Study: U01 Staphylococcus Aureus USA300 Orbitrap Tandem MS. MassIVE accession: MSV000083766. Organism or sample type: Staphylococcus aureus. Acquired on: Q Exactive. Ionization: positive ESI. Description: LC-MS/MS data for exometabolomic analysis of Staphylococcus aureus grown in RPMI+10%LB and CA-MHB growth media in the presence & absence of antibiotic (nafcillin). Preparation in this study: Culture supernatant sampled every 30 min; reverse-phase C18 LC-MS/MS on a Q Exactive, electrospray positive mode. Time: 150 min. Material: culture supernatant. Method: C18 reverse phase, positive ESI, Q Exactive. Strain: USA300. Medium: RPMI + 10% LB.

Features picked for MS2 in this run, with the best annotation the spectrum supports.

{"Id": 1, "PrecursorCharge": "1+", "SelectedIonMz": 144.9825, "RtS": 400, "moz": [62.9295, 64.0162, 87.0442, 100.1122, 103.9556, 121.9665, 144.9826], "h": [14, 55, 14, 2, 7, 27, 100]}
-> No annotation.

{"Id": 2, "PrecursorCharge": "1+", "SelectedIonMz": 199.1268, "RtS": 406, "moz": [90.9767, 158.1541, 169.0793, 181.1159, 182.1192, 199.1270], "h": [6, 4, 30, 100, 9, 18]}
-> Unassigned.

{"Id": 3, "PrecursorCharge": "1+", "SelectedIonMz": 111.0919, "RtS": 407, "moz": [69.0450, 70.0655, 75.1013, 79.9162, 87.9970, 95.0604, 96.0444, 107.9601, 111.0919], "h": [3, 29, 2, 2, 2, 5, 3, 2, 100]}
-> Composition C6H11N2+; not identified further.
Peak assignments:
69.0450: C3H5N2+ loss of C3H6
70.0655: C4H8N+ loss of C2H3N
95.0604: C5H7N2+ loss of CH4
111.0919: C6H11N2+ precursor

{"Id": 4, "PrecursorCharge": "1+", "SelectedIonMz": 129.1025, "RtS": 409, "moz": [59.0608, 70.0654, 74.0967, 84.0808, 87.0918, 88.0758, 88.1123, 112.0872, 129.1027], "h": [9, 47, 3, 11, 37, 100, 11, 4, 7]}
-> Composition C6H13N2O+; not identified further.
Peak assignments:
59.0608: C2H7N2+ loss of C4H6O
70.0654: C4H8N+ loss of C2H5NO
84.0808: C5H10N+ loss of CH3NO
87.0918: C4H11N2+ loss of C2H2O
88.0758: C4H10NO+ loss of C2H3N
129.1027: C6H13N2O+ precursor

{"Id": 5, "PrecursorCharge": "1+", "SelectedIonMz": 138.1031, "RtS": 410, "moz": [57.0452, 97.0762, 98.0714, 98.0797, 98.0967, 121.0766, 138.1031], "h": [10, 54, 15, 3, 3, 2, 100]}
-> Composition C7H12N3+; not identified further.
Peak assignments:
57.0452: C2H5N2+ loss of C5H7N
97.0762: C5H9N2+ loss of C2H3N
98.0714: C4H8N3+ loss of C3H4
98.0967: C6H12N+ loss of CN2
121.0766: C7H9N2+ loss of NH3
138.1031: C7H12N3+ precursor

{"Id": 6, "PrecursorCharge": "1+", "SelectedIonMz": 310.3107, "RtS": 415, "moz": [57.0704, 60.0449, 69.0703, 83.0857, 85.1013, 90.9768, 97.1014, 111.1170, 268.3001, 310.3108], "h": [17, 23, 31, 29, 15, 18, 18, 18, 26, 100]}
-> Composition C20H40NO+; not identified further.
Candidates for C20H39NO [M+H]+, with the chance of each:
N-[(Z)-octadec-9-enyl]acetamide, CCCCCCCCC=CCCCCCCCCNC(C)=O, p=0.30
not listed, p=0.70
Peak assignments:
57.0704: C4H9+
60.0449: C2H6NO+
69.0703: C5H9+
83.0857: C6H11+
85.1013: C6H13+
97.1014: C7H13+
111.1170: C8H15+
268.3001: C18H38N+ loss of C2H2O
310.3108: C20H40NO+ precursor
